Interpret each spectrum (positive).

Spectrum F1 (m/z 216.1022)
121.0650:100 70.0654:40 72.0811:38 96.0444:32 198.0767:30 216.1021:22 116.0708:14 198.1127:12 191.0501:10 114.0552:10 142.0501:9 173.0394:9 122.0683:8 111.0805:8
The ion is C13H14NO2+. Estimated probability 0.98. RT = 0.9 min.
Peak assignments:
  70.0654 C4H8N+
  96.0444 C5H6NO+
  111.0805 C7H11O+
  114.0552 C5H8NO2+
  116.0708 C5H10NO2+
  121.0650 C8H9O+ (C5H5NO lost)
  216.1021 C13H14NO2+ precursor

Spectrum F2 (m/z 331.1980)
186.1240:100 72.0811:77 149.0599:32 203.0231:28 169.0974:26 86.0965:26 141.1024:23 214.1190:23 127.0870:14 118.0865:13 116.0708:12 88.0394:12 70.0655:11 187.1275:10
C14H27N4O5+; most likely C14H26N4O5 as [M+H]+. No structure assigned. Class: Polypeptides. Estimated probability 0.95. RT = 0.8 min.
Structure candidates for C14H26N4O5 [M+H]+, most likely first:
  Asn-Val-Val, CC(C)C(NC(=O)C(NC(=O)C(N)CC(N)=O)C(C)C)C(=O)O: 53%
  none of these: 47%
Peak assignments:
  70.0655 C4H8N+
  72.0811 C4H10N+
  86.0965 C5H12N+
  88.0394 C3H6NO2+
  116.0708 C5H10NO2+
  118.0865 C5H12NO2+
  127.0870 C6H11N2O+
  141.1024 C7H13N2O+
  149.0599 C9H9O2+
  169.0974 C8H13N2O2+
  186.1240 C8H16N3O2+
  214.1190 C9H16N3O3+

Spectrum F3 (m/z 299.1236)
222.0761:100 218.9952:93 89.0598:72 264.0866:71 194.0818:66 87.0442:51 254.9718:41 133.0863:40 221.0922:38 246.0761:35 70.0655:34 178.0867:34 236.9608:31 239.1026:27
The ion is C13H19N2O6+. Estimated probability 0.99. RT = 0.9 min.
Structure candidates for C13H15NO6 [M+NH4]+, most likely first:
  O=C(O)CCc1cc(O)c2n(c1=O)C(C(=O)O)CCC2: 11%
  none of these: 89%
Peak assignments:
  70.0655 C4H8N+
  87.0442 C4H7O2+
  89.0598 C4H9O2+
  133.0863 C6H13O3+
  178.0867 C10H12NO2+
  194.0818 C10H12NO3+
  221.0922 C11H13N2O3+ (C2H6O3 lost)
  222.0761 C11H12NO4+ (C2H7NO2 lost)
  239.1026 C11H15N2O4+ (C2H4O2 lost)
  246.0761 C13H12NO4+ (2 H2O + NH3 lost)
  264.0866 C13H14NO5+ (H2O + NH3 lost)

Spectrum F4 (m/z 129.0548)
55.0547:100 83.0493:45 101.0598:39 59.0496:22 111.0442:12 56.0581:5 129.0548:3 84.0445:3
The ion is C6H9O3+. Class: Lactones. May be an in-source fragment. Estimated probability 1.00. RT = 0.9 min.
Peak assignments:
  55.0547 C4H7+ (C2H2O3 lost)
  59.0496 C3H7O+ (C3H2O2 lost)
  83.0493 C5H7O+ (CH2O2 lost)
  101.0598 C5H9O2+ (CO lost)
  111.0442 C6H7O2+ (H2O lost)
  129.0548 C6H9O3+ precursor

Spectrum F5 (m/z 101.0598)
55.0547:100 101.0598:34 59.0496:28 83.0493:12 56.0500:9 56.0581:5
The ion is C5H9O2+. May be an in-source fragment. Estimated probability 1.00. RT = 0.9 min.
Peak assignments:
  55.0547 C4H7+ (CH2O2 lost)
  59.0496 C3H7O+ (C2H2O lost)
  83.0493 C5H7O+ (H2O lost)
  101.0598 C5H9O2+ precursor

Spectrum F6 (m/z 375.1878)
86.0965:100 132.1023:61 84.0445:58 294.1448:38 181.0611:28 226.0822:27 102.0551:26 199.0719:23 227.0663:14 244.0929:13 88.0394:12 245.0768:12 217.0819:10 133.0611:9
C15H27N4O7+; most likely C15H26N4O7 as [M+H]+. No structure assigned. Class: Polypeptides. Estimated probability 0.98. RT = 0.9 min.
Peak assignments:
  84.0445 C4H6NO+
  86.0965 C5H12N+
  88.0394 C3H6NO2+
  102.0551 C4H8NO2+
  132.1023 C6H14NO2+
  133.0611 C4H9N2O3+
  181.0611 C8H9N2O3+
  199.0719 C8H11N2O4+
  217.0819 C8H13N2O5+
  226.0822 C9H12N3O4+
  227.0663 C9H11N2O5+
  244.0929 C9H14N3O5+
  245.0768 C9H13N2O6+
  294.1448 C14H20N3O4+ (CH7NO3 lost)

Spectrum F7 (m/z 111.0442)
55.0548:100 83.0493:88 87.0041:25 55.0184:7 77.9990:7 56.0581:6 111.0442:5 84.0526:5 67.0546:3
The ion is C6H7O2+. May be an in-source fragment. Estimated probability 0.98. RT = 0.9 min.
Peak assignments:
  55.0184 C3H3O+ (C3H4O lost)
  55.0548 C4H7+ (C2O2 lost)
  83.0493 C5H7O+ (CO lost)
  111.0442 C6H7O2+ precursor

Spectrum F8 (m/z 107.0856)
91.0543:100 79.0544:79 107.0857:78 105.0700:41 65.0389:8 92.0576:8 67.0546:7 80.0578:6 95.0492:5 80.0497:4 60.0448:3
The ion is C8H11+. Estimated probability 1.00. RT = 0.9 min.
Peak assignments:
  65.0389 C5H5+ (C3H6 lost)
  67.0546 C5H7+ (C3H4 lost)
  79.0544 C6H7+ (C2H4 lost)
  91.0543 C7H7+ (CH4 lost)
  107.0857 C8H11+ precursor

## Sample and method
Species: Homo sapiens
MS platform: Q Exactive
Study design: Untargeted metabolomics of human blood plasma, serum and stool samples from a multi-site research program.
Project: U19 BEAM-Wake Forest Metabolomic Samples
